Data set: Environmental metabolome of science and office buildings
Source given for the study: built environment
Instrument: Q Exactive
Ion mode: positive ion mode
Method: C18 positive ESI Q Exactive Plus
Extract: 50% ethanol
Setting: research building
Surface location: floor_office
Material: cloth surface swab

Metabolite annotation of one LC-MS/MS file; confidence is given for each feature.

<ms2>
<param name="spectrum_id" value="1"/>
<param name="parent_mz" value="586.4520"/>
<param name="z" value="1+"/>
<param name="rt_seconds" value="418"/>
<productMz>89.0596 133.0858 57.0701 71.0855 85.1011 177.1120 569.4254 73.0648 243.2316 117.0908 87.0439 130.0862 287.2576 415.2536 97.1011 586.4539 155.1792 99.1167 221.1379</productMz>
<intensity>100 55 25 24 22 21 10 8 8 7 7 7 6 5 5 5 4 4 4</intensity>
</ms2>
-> Ion formula C29H64NO10+; adduct and structure open. Confidence 1.00.
Fragment ions: 586.4539: precursor | 569.4254: C29H61O10+ | 415.2536: C18H39O10+ | 287.2576: C17H35O3+ | 243.2316: C15H31O2+ | 221.1379: C10H21O5+ | 177.1120: C8H17O4+ | 155.1792: C11H23+ | 133.0858: C6H13O3+ | 117.0908: C6H13O2+ | 99.1167: C7H15+ | 97.1011: C7H13+ | 89.0596: C4H9O2+ | 87.0439: C4H7O2+ | 85.1011: C6H13+ | 73.0648: C4H9O+ | 71.0855: C5H11+ | 57.0701: C4H9+

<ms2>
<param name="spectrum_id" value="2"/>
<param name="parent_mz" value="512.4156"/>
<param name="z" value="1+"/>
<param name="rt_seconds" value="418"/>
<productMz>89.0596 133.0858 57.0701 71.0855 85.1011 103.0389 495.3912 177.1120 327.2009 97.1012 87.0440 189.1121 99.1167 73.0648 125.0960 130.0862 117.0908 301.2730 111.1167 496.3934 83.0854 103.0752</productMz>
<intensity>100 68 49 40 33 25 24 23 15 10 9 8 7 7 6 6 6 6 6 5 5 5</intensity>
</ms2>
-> Ion formula C26H58NO8+; adduct and structure open. Confidence 1.00.
Fragment ions: 327.2009: C14H31O8+ | 189.1121: C9H17O4+ | 177.1120: C8H17O4+ | 133.0858: C6H13O3+ | 125.0960: C8H13O+ | 117.0908: C6H13O2+ | 111.1167: C8H15+ | 103.0752: C5H11O2+ | 103.0389: C4H7O3+ | 99.1167: C7H15+ | 97.1012: C7H13+ | 89.0596: C4H9O2+ | 87.0440: C4H7O2+ | 85.1011: C6H13+ | 83.0854: C6H11+ | 73.0648: C4H9O+ | 71.0855: C5H11+ | 57.0701: C4H9+

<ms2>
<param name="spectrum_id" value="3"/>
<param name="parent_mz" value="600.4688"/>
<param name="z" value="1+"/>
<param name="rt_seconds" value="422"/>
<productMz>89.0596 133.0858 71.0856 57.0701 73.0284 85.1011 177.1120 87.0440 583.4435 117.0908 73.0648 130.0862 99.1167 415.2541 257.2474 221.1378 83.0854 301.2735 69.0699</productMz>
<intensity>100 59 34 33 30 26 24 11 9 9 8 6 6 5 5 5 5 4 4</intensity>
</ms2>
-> Ion formula C30H66NO10+; adduct and structure open. Confidence 1.00.
Fragment ions: 415.2541: C18H39O10+ | 301.2735: C18H37O3+ | 257.2474: C16H33O2+ | 221.1378: C10H21O5+ | 177.1120: C8H17O4+ | 133.0858: C6H13O3+ | 117.0908: C6H13O2+ | 99.1167: C7H15+ | 89.0596: C4H9O2+ | 87.0440: C4H7O2+ | 85.1011: C6H13+ | 83.0854: C6H11+ | 73.0648: C4H9O+ | 73.0284: C3H5O2+ | 71.0856: C5H11+ | 69.0699: C5H9+ | 57.0701: C4H9+

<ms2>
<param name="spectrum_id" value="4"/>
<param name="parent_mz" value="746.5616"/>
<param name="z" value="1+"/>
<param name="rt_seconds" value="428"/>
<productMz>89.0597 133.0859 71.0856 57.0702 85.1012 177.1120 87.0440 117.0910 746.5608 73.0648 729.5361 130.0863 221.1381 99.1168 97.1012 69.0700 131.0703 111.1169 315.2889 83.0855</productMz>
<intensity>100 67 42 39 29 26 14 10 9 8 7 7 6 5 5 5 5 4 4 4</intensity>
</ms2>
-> Likely formula C37H76O13 ([M+NH4]+, ion C37H80NO13+). Likely class: Organooxygen compounds. Confidence 0.97.
Fragment ions: 746.5608: precursor | 729.5361: C37H77O13+ | 315.2889: C19H39O3+ | 221.1381: C10H21O5+ | 177.1120: C8H17O4+ | 133.0859: C6H13O3+ | 131.0703: C6H11O3+ | 117.0910: C6H13O2+ | 111.1169: C8H15+ | 99.1168: C7H15+ | 97.1012: C7H13+ | 89.0597: C4H9O2+ | 87.0440: C4H7O2+ | 85.1012: C6H13+ | 83.0855: C6H11+ | 73.0648: C4H9O+ | 71.0856: C5H11+ | 69.0700: C5H9+ | 57.0702: C4H9+
Structure candidates for C37H76O13 [M+NH4]+, most likely first: 30% CCCCCCCCCCCCCOCCOCCOCCOCCOCCOCCOCCOCCOCCOCCOCCOCCO | 6% CC(C)CCCCCCCCCCOCCOCCOCCOCCOCCOCCOCCOCCOCCOCCOCCOCCO | 64% other

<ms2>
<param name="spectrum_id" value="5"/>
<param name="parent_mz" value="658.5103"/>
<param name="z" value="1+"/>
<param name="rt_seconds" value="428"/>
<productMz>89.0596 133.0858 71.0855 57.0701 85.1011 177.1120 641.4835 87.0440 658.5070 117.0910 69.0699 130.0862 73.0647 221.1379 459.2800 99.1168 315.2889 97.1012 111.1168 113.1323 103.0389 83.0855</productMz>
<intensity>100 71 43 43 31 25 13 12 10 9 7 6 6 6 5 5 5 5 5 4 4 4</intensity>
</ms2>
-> Ion formula C33H72NO11+; adduct and structure open. Likely class: Organooxygen compounds. Confidence 1.00.
Fragment ions: 658.5070: precursor | 641.4835: C33H69O11+ | 459.2800: C20H43O11+ | 315.2889: C19H39O3+ | 221.1379: C10H21O5+ | 177.1120: C8H17O4+ | 133.0858: C6H13O3+ | 117.0910: C6H13O2+ | 113.1323: C8H17+ | 111.1168: C8H15+ | 103.0389: C4H7O3+ | 99.1168: C7H15+ | 97.1012: C7H13+ | 89.0596: C4H9O2+ | 87.0440: C4H7O2+ | 85.1011: C6H13+ | 83.0855: C6H11+ | 73.0647: C4H9O+ | 71.0855: C5H11+ | 69.0699: C5H9+ | 57.0701: C4H9+

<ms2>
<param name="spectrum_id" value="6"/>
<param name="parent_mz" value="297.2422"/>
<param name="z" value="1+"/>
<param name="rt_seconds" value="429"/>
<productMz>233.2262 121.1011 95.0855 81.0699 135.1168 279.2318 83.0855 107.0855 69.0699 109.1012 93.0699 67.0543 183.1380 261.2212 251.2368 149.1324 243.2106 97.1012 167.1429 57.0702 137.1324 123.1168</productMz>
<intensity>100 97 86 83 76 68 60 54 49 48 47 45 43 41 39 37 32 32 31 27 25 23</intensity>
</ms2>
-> Ion formula C18H33O3+; adduct and structure open. Confidence 1.00.
Fragment ions: 279.2318: C18H31O2+ | 261.2212: C18H29O+ | 251.2368: C17H31O+ | 243.2106: C18H27+ | 233.2262: C17H29+ | 183.1380: C11H19O2+ | 167.1429: C11H19O+ | 149.1324: C11H17+ | 137.1324: C10H17+ | 135.1168: C10H15+ | 123.1168: C9H15+ | 121.1011: C9H13+ | 109.1012: C8H13+ | 107.0855: C8H11+ | 97.1012: C7H13+ | 95.0855: C7H11+ | 93.0699: C7H9+ | 83.0855: C6H11+ | 81.0699: C6H9+ | 69.0699: C5H9+ | 67.0543: C5H7+ | 57.0702: C4H9+

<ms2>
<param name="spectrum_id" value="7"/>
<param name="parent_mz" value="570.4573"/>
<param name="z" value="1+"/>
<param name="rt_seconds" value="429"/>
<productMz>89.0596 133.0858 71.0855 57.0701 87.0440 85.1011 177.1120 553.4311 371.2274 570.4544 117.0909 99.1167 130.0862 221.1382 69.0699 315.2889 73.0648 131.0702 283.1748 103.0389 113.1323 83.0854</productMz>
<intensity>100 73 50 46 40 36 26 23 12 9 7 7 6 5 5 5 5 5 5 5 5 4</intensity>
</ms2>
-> Ion formula C29H64NO9+; adduct and structure open. Confidence 1.00.
Fragment ions: 570.4544: precursor | 553.4311: C29H61O9+ | 371.2274: C16H35O9+ | 283.1748: C12H27O7+ | 221.1382: C10H21O5+ | 177.1120: C8H17O4+ | 133.0858: C6H13O3+ | 131.0702: C6H11O3+ | 117.0909: C6H13O2+ | 113.1323: C8H17+ | 103.0389: C4H7O3+ | 99.1167: C7H15+ | 89.0596: C4H9O2+ | 87.0440: C4H7O2+ | 85.1011: C6H13+ | 83.0854: C6H11+ | 73.0648: C4H9O+ | 71.0855: C5H11+ | 69.0699: C5H9+ | 57.0701: C4H9+

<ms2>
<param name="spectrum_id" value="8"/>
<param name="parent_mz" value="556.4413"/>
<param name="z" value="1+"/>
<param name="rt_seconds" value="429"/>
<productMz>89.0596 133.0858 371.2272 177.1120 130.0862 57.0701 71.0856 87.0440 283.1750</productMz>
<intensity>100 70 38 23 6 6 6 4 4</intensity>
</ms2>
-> Ion formula C28H62NO9+; adduct and structure open. Confidence 1.00.
Fragment ions: 371.2272: C16H35O9+ | 283.1750: C12H27O7+ | 177.1120: C8H17O4+ | 133.0858: C6H13O3+ | 89.0596: C4H9O2+ | 87.0440: C4H7O2+ | 71.0856: C5H11+ | 57.0701: C4H9+

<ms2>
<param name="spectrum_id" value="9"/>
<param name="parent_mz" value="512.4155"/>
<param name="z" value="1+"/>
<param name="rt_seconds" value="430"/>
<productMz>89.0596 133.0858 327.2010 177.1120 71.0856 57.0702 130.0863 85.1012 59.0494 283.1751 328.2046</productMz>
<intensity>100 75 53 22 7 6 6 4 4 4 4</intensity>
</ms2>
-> Ion formula C26H58NO8+; adduct and structure open. Confidence 0.99.
Fragment ions: 327.2010: C14H31O8+ | 283.1751: C12H27O7+ | 177.1120: C8H17O4+ | 133.0858: C6H13O3+ | 89.0596: C4H9O2+ | 85.1012: C6H13+ | 71.0856: C5H11+ | 59.0494: C3H7O+ | 57.0702: C4H9+

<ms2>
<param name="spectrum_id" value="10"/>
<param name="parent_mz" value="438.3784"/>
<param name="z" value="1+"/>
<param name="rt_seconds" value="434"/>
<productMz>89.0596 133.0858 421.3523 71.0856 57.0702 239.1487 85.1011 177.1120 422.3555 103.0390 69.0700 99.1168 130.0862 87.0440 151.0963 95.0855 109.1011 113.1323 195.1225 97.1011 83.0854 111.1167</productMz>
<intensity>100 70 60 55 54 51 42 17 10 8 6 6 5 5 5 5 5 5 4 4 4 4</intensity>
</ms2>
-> Likely formula C23H48O6 ([M+NH4]+, ion C23H52NO6+). Confidence 0.98.
Fragment ions: 421.3523: C23H49O6+ | 239.1487: C10H23O6+ | 195.1225: C8H19O5+ | 151.0963: C6H15O4+ | 113.1323: C8H17+ | 111.1167: C8H15+ | 109.1011: C8H13+ | 103.0390: C4H7O3+ | 99.1168: C7H15+ | 97.1011: C7H13+ | 95.0855: C7H11+ | 87.0440: C4H7O2+ | 85.1011: C6H13+ | 83.0854: C6H11+ | 71.0856: C5H11+ | 69.0700: C5H9+ | 57.0702: C4H9+
Structure candidates for C23H48O6 [M+NH4]+, most likely first: 30% 2-[2-[2-[2-(2-tridecoxyethoxy)ethoxy]ethoxy]ethoxy]ethanol, CCCCCCCCCCCCCOCCOCCOCCOCCOCCO | 70% other

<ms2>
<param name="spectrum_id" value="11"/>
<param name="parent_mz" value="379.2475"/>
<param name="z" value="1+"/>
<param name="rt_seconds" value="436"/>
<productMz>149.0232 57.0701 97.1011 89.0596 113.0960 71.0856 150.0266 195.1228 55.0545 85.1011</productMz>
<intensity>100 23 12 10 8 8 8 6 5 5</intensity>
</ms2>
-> Likely formula C22H34O5 ([M+H]+, ion C22H35O5+). Confidence 0.96.
Fragment ions: 195.1228: C8H19O5+ | 149.0232: C8H5O3+ | 113.0960: C7H13O+ | 97.1011: C7H13+ | 85.1011: C6H13+ | 71.0856: C5H11+ | 57.0701: C4H9+ | 55.0545: C4H7+

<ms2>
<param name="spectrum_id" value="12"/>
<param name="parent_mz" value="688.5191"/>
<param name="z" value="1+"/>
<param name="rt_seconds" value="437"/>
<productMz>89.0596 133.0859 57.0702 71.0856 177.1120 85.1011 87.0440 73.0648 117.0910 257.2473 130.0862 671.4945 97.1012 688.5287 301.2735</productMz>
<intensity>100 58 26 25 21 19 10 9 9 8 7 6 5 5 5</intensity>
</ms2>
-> Ion formula C34H74NO12+; adduct and structure open. Confidence 0.99.
Fragment ions: 671.4945: C34H71O12+ | 301.2735: C18H37O3+ | 257.2473: C16H33O2+ | 177.1120: C8H17O4+ | 133.0859: C6H13O3+ | 117.0910: C6H13O2+ | 97.1012: C7H13+ | 89.0596: C4H9O2+ | 87.0440: C4H7O2+ | 85.1011: C6H13+ | 73.0648: C4H9O+ | 71.0856: C5H11+ | 57.0702: C4H9+

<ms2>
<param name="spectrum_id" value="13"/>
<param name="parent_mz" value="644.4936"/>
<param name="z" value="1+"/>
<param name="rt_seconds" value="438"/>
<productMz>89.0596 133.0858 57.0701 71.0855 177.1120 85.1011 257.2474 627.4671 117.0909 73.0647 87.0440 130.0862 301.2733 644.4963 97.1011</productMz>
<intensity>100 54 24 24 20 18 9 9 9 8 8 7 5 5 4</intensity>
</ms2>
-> Ion formula C32H70NO11+; adduct and structure open. Likely class: Organooxygen compounds. Confidence 1.00.
Fragment ions: 644.4963: precursor | 627.4671: C32H67O11+ | 301.2733: C18H37O3+ | 257.2474: C16H33O2+ | 177.1120: C8H17O4+ | 133.0858: C6H13O3+ | 117.0909: C6H13O2+ | 97.1011: C7H13+ | 89.0596: C4H9O2+ | 87.0440: C4H7O2+ | 85.1011: C6H13+ | 73.0647: C4H9O+ | 71.0855: C5H11+ | 57.0701: C4H9+

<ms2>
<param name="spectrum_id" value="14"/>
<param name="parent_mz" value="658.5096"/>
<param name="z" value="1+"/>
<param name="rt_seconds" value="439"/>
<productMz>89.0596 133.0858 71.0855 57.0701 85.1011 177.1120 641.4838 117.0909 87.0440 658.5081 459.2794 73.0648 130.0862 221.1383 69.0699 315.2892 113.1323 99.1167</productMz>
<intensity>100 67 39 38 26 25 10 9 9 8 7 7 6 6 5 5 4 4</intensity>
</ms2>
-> Ion formula C33H72NO11+; adduct and structure open. Confidence 1.00.
Fragment ions: 658.5081: precursor | 641.4838: C33H69O11+ | 459.2794: C20H43O11+ | 315.2892: C19H39O3+ | 221.1383: C10H21O5+ | 177.1120: C8H17O4+ | 133.0858: C6H13O3+ | 117.0909: C6H13O2+ | 113.1323: C8H17+ | 99.1167: C7H15+ | 89.0596: C4H9O2+ | 87.0440: C4H7O2+ | 85.1011: C6H13+ | 73.0648: C4H9O+ | 71.0855: C5H11+ | 69.0699: C5H9+ | 57.0701: C4H9+

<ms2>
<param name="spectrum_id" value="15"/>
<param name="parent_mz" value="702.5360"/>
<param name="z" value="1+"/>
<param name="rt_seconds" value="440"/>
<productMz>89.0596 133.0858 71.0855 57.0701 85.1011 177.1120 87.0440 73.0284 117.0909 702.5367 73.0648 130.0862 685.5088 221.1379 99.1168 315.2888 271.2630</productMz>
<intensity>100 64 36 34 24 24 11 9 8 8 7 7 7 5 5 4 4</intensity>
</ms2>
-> Likely formula C35H72O12 ([M+NH4]+, ion C35H76NO12+). Likely class: Organooxygen compounds. Confidence 0.95.
Fragment ions: 702.5367: precursor | 685.5088: C35H73O12+ | 315.2888: C19H39O3+ | 271.2630: C17H35O2+ | 221.1379: C10H21O5+ | 177.1120: C8H17O4+ | 133.0858: C6H13O3+ | 117.0909: C6H13O2+ | 99.1168: C7H15+ | 89.0596: C4H9O2+ | 87.0440: C4H7O2+ | 85.1011: C6H13+ | 73.0648: C4H9O+ | 73.0284: C3H5O2+ | 71.0855: C5H11+ | 57.0701: C4H9+
Structure candidates for C35H72O12 [M+NH4]+, most likely first: 30% CCCCCCCCCCCCCOCCOCCOCCOCCOCCOCCOCCOCCOCCOCCOCCO | 8% CC(C)CCCCCCCCCCOCCOCCOCCOCCOCCOCCOCCOCCOCCOCCOCCO | 62% other

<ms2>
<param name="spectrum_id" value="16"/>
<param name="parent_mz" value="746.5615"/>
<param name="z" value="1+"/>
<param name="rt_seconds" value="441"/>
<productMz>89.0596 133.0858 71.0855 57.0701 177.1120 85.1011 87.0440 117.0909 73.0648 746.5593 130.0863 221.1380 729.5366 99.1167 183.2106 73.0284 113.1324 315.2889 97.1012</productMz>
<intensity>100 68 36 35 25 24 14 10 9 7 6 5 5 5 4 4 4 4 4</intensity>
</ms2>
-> Likely formula C37H76O13 ([M+NH4]+, ion C37H80NO13+). Confidence 0.97.
Fragment ions: 746.5593: precursor | 729.5366: C37H77O13+ | 315.2889: C19H39O3+ | 221.1380: C10H21O5+ | 183.2106: C13H27+ | 177.1120: C8H17O4+ | 133.0858: C6H13O3+ | 117.0909: C6H13O2+ | 113.1324: C8H17+ | 99.1167: C7H15+ | 97.1012: C7H13+ | 89.0596: C4H9O2+ | 87.0440: C4H7O2+ | 85.1011: C6H13+ | 73.0648: C4H9O+ | 73.0284: C3H5O2+ | 71.0855: C5H11+ | 57.0701: C4H9+
Structure candidates for C37H76O13 [M+NH4]+, most likely first: 30% CCCCCCCCCCCCCOCCOCCOCCOCCOCCOCCOCCOCCOCCOCCOCCOCCO | 6% CC(C)CCCCCCCCCCOCCOCCOCCOCCOCCOCCOCCOCCOCCOCCOCCOCCO | 64% other

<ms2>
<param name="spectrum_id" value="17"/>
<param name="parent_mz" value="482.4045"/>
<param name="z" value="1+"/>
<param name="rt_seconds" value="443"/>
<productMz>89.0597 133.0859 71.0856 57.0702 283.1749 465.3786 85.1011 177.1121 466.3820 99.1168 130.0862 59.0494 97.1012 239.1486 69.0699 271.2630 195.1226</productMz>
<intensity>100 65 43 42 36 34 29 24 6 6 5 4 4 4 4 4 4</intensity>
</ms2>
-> Likely formula C25H52O7 ([M+NH4]+, ion C25H56NO7+). Confidence 1.00.
Fragment ions: 465.3786: C25H53O7+ | 283.1749: C12H27O7+ | 239.1486: C10H23O6+ | 195.1226: C8H19O5+ | 99.1168: C7H15+ | 97.1012: C7H13+ | 85.1011: C6H13+ | 71.0856: C5H11+ | 69.0699: C5H9+ | 59.0494: C3H7O+ | 57.0702: C4H9+
Structure candidates for C25H52O7 [M+NH4]+, most likely first: 30% CCCCCCCCCCCCCOCCOCCOCCOCCOCCOCCO | 11% CC(C)CCCCCCCCCCOCCOCCOCCOCCOCCOCCO | 59% other

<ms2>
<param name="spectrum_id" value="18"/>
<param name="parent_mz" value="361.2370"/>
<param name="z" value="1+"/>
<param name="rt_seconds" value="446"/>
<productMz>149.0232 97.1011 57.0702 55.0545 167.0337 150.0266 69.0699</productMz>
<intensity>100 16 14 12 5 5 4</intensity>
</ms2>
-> Ion formula C22H33O4+; adduct and structure open. Likely class: Benzene and substituted derivatives. Confidence 1.00.
Fragment ions: 167.0337: C8H7O4+ | 149.0232: C8H5O3+ | 97.1011: C7H13+ | 69.0699: C5H9+ | 57.0702: C4H9+ | 55.0545: C4H7+

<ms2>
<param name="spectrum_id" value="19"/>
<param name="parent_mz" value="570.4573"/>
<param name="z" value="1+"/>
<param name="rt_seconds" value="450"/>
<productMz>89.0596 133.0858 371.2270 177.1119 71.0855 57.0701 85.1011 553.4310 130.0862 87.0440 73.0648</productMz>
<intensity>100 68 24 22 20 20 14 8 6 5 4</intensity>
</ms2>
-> Ion formula C29H64NO9+; adduct and structure open. Confidence 0.97.
Fragment ions: 553.4310: C29H61O9+ | 371.2270: C16H35O9+ | 177.1119: C8H17O4+ | 133.0858: C6H13O3+ | 89.0596: C4H9O2+ | 87.0440: C4H7O2+ | 85.1011: C6H13+ | 73.0648: C4H9O+ | 71.0855: C5H11+ | 57.0701: C4H9+

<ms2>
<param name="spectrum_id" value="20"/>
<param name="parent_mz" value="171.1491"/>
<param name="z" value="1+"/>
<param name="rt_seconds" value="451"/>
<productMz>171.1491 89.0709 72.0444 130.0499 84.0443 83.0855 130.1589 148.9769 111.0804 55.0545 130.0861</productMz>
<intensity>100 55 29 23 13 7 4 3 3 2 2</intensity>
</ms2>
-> Likely formula C9H18N2O ([M+H]+, ion C9H19N2O+). Confidence 0.92.
Fragment ions: 171.1491: precursor | 111.0804: C7H11O+ | 89.0709: C3H9N2O+ | 84.0443: C4H6NO+ | 83.0855: C6H11+ | 72.0444: C3H6NO+ | 55.0545: C4H7+
Structure candidates for C9H18N2O [M+H]+, most likely first: 14% 3-Cyclohexyl-1,1-dimethylurea, CN(C)C(=O)NC1CCCCC1 | 86% other

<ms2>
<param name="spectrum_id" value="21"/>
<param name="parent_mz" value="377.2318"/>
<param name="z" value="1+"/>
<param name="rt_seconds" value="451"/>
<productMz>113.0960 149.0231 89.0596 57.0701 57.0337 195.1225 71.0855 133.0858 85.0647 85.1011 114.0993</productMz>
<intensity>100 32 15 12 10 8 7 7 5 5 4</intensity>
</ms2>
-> Ion formula C22H33O5+; adduct and structure open. Confidence 0.93.
Fragment ions: 195.1225: C8H19O5+ | 149.0231: C8H5O3+ | 113.0960: C7H13O+ | 85.1011: C6H13+ | 85.0647: C5H9O+ | 71.0855: C5H11+ | 57.0701: C4H9+ | 57.0337: C3H5O+

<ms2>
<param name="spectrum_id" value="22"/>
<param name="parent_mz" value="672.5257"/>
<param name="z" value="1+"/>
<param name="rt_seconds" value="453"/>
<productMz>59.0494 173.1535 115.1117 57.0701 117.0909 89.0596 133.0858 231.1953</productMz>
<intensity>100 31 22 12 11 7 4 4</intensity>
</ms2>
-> Likely formula C34H70O11 ([M+NH4]+, ion C34H74NO11+). Confidence 0.99.
Fragment ions: 231.1953: C13H27O3+ | 173.1535: C10H21O2+ | 133.0858: C6H13O3+ | 117.0909: C6H13O2+ | 115.1117: C7H15O+ | 89.0596: C4H9O2+ | 59.0494: C3H7O+ | 57.0701: C4H9+
Structure candidates for C34H70O11 [M+NH4]+, most likely first: 20% CCCCOC(C)COC(C)COC(C)COC(C)COC(C)COC(C)COC(C)COC(C)COC(C)COC(C)CO | 18% CCCCOCC(C)OCC(C)OCC(C)OCC(C)OCC(C)OCC(C)OCC(C)OCC(C)OCC(C)OCC(C)O (in silico) | 62% other

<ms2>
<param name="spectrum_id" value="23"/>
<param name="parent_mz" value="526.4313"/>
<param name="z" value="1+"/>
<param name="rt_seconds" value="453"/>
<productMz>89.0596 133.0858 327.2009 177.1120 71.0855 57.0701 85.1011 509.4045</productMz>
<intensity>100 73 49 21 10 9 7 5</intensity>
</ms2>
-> Likely formula C27H56O8 ([M+NH4]+, ion C27H60NO8+). Confidence 0.98.
Fragment ions: 509.4045: C27H57O8+ | 327.2009: C14H31O8+ | 85.1011: C6H13+ | 71.0855: C5H11+ | 57.0701: C4H9+
Structure candidates for C27H56O8 [M+NH4]+, most likely first: 19% CCCCCCCCCCCCCOCCOCCOCCOCCOCCOCCOCCO | 10% CCCCCCCCCCCC(C)OCCOCCOCCOCCOCCOCCOCCO (in silico) | 71% other

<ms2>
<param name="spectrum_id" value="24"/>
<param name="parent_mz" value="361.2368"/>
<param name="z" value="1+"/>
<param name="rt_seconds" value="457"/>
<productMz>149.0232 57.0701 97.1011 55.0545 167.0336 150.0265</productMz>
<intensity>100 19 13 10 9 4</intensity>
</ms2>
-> Ion formula C22H33O4+; adduct and structure open. Confidence 1.00.
Fragment ions: 167.0336: C8H7O4+ | 149.0232: C8H5O3+ | 97.1011: C7H13+ | 57.0701: C4H9+ | 55.0545: C4H7+

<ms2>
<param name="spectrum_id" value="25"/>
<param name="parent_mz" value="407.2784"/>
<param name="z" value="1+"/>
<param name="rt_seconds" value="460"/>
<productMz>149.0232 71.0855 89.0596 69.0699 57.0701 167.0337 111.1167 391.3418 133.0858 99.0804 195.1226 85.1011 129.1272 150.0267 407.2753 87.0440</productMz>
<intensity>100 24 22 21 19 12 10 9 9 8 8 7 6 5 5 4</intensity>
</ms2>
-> Likely formula C24H38O5 ([M+H]+, ion C24H39O5+). Likely class: Benzene and substituted derivatives. Confidence 0.93.
Fragment ions: 407.2753: precursor | 195.1226: C8H19O5+ | 167.0337: C8H7O4+ | 149.0232: C8H5O3+ | 129.1272: C8H17O+ | 111.1167: C8H15+ | 99.0804: C6H11O+ | 87.0440: C4H7O2+ | 85.1011: C6H13+ | 71.0855: C5H11+ | 69.0699: C5H9+ | 57.0701: C4H9+
